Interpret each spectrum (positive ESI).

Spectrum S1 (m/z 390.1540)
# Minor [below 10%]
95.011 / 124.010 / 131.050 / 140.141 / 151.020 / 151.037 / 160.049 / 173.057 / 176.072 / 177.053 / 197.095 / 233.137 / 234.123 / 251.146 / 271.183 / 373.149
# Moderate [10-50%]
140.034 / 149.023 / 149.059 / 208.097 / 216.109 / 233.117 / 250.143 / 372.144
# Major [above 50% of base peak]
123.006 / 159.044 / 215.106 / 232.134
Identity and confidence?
C20H24NO7+; most likely C20H23NO7 as [M+H]+. No structure assigned. Estimated probability 0.98. It comes off at 432 s.
Structure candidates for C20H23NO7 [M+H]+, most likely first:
  AI-77-F, CC(C)CC(NC(=O)C(O)C1C=CC(=O)O1)C1Cc2cccc(O)c2C(=O)O1, p=0.24
  CC(C)CC(NC(=O)C=C1C=CC(=O)O1)C(O)Cc1cccc(O)c1C(=O)O (in silico), p=0.03
  not listed, p=0.73
Peak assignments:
  372.144 = C20H22NO6+ (H2O lost)
  250.143 = C14H20NO3+ (C6H4O4 lost)
  232.134 = C14H18NO2+ (C6H6O5 lost)
  215.106 = C14H15O2+ (C6H9NO5 lost)
  208.097 = C11H14NO3+ (C9H10O4 lost)
  197.095 = C14H13O+ (C6H11NO6 lost)
  177.053 = C10H9O3+
  173.057 = C11H9O2+
  159.044 = C10H7O2+
  151.037 = C8H7O3+
  149.059 = C9H9O2+
  149.023 = C8H5O3+
  140.141 = C9H18N+
  140.034 = C6H6NO3+
  131.050 = C9H7O+
  95.011 = C5H3O2+

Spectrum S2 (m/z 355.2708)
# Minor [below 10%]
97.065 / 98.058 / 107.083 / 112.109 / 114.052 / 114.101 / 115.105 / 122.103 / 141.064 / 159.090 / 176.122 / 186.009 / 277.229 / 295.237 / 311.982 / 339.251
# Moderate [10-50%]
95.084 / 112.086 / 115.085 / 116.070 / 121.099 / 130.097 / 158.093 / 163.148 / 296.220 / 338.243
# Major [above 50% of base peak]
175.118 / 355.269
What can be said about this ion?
C18H35N4O3+; most likely C18H34N4O3 as [M+H]+. No structure assigned. Likely class: Carboxylic acids and derivatives. Estimated probability 0.96. It comes off at 451 s.
Peak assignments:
  355.269 = C18H35N4O3+ precursor
  338.243 = C18H32N3O3+ (NH3 lost)
  296.220 = C17H30NO3+ (CH5N3 lost)
  295.237 = C17H31N2O2+ (CH4N2O lost)
  175.118 = C6H15N4O2+ (C12H20O lost)
  163.148 = C12H19+ (C6H16N4O3 lost)
  159.090 = C10H11N2+ (C8H24N2O3 lost)
  141.064 = C6H9N2O2+
  130.097 = C5H12N3O+
  121.099 = C9H13+
  116.070 = C5H10NO2+
  115.085 = C5H11N2O+
  114.101 = C5H12N3+
  112.109 = C7H14N+
  112.086 = C5H10N3+
  107.083 = C8H11+
  97.065 = C6H9O+
  95.084 = C7H11+

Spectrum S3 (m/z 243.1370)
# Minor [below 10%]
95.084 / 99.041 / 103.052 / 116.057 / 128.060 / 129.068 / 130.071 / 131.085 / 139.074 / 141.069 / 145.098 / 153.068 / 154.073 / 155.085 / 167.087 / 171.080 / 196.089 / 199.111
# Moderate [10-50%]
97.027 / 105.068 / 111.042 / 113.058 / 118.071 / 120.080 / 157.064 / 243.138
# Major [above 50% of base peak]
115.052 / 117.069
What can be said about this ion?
The ion is best explained as C16H19O2+. It comes off at 453 s.
Peak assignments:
  243.138 = C16H19O2+ precursor
  199.111 = C14H15O+ (C2H4O lost)
  171.080 = C12H11O+ (C4H8O lost)
  157.064 = C11H9O+ (C5H10O lost)
  155.085 = C12H11+ (C4H8O2 lost)
  153.068 = C12H9+ (C4H10O2 lost)
  141.069 = C11H9+ (C5H10O2 lost)
  139.074 = C8H11O2+ (C8H8 lost)
  131.085 = C10H11+ (C6H8O2 lost)
  129.068 = C10H9+ (C6H10O2 lost)
  117.069 = C9H9+ (C7H10O2 lost)
  115.052 = C9H7+ (C7H12O2 lost)
  113.058 = C6H9O2+ (C10H10 lost)
  111.042 = C6H7O2+ (C10H12 lost)
  105.068 = C8H9+ (C8H10O2 lost)
  103.052 = C8H7+ (C8H12O2 lost)
  99.041 = C5H7O2+ (C11H12 lost)
  97.027 = C5H5O2+ (C11H14 lost)
  95.084 = C7H11+ (C9H8O2 lost)

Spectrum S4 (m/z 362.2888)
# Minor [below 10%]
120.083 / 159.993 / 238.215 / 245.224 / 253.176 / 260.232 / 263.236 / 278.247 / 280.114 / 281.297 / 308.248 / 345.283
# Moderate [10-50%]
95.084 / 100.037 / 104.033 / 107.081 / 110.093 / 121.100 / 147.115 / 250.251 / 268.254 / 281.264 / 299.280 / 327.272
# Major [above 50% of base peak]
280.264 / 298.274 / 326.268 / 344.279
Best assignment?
C19H40NO5+ fits the precursor and fragments; [M+H]+ of C19H39NO5. Structure not assigned. It comes off at 454 s.
Peak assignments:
  344.279 = C19H38NO4+ (H2O lost)
  326.268 = C19H36NO3+ (2 H2O lost)
  298.274 = C18H36NO2+ (CH2O2 + H2O lost)
  280.264 = C18H34NO+ (CH6O4 lost)
  278.247 = C18H32NO+ (CH8O4 lost)
  263.236 = C18H31O+ (CH9NO4 lost)
  250.251 = C17H32N+ (C2H8O5 lost)
  245.224 = C18H29+ (CH11NO5 lost)
  147.115 = C11H15+
  121.100 = C9H13+
  104.033 = C3H6NO3+
  100.037 = C4H6NO2+
  95.084 = C7H11+

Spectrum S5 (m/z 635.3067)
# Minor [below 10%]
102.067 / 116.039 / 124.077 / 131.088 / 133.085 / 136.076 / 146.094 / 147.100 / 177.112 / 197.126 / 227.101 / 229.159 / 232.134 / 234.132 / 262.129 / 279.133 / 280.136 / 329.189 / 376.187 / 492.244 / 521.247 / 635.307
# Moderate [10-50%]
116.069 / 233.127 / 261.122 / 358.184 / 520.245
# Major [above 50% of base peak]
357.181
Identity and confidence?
Not annotated. It comes off at 462 s.

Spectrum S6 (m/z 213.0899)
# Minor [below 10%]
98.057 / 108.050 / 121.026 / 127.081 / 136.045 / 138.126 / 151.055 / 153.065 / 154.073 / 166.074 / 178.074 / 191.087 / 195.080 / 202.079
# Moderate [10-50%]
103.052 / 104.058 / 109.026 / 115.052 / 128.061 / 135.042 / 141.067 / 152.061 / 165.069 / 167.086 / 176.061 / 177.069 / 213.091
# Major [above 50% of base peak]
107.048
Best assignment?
Ion formula C14H13O2+; adduct and structure open. Estimated probability 1.00. It comes off at 516 s.
Peak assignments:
  213.091 = C14H13O2+ precursor
  195.080 = C14H11O+ (H2O lost)
  177.069 = C14H9+ (2 H2O lost)
  167.086 = C13H11+ (CH2O2 lost)
  165.069 = C13H9+ (CH4O2 lost)
  141.067 = C11H9+ (C3H4O2 lost)
  135.042 = C8H7O2+ (C6H6 lost)
  121.026 = C7H5O2+ (C7H8 lost)
  115.052 = C9H7+ (C5H6O2 lost)
  109.026 = C6H5O2+ (C8H8 lost)
  107.048 = C7H7O+ (C7H6O lost)
  103.052 = C8H7+ (C6H6O2 lost)

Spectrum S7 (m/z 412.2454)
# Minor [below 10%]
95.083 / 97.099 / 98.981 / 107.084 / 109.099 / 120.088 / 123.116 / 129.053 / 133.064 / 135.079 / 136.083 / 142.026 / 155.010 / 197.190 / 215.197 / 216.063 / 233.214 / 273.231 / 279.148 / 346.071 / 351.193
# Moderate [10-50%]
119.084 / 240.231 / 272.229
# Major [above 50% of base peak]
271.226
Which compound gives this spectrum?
lysophosphatidylethanolamine; LPE 13:0; C18H38NO7P; [M+H]+. It comes off at 520 s.
Peak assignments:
  351.193 = C16H32O6P+ (C2H7NO lost)
  271.226 = C16H31O3+ (C2H8NO4P lost)
  240.231 = C15H30NO+ (C3H9O6P lost)
  215.197 = C13H27O2+ (C5H12NO5P lost)
  135.079 = C9H11O+
  119.084 = C9H11+
  109.099 = C8H13+
  107.084 = C8H11+
  95.083 = C7H11+

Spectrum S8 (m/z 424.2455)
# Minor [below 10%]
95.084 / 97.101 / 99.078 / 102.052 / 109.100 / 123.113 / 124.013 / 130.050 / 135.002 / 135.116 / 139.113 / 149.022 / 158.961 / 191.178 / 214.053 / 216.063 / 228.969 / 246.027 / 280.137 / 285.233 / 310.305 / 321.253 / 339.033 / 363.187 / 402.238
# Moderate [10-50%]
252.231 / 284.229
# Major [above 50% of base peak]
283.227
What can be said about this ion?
Lipid: LPE 14:1 (C19H38NO7P, [M+H]+). Double-bond position and branching are not determined. It comes off at 520 s.
Peak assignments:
  363.187 = C17H32O6P+ (C2H7NO lost)
  283.227 = C17H31O3+ (C2H8NO4P lost)
  252.231 = C16H30NO+ (C3H9O6P lost)
  191.178 = C14H23+
  149.022 = C8H5O3+
  135.116 = C10H15+
  97.101 = C7H13+
  95.084 = C7H11+

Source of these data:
Organism: Photorhabdus
Acquired on: impact
Preparation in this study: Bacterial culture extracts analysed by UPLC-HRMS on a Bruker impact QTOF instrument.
Data set: Xenorhabdus Photorhabdus GoetheUni
Repository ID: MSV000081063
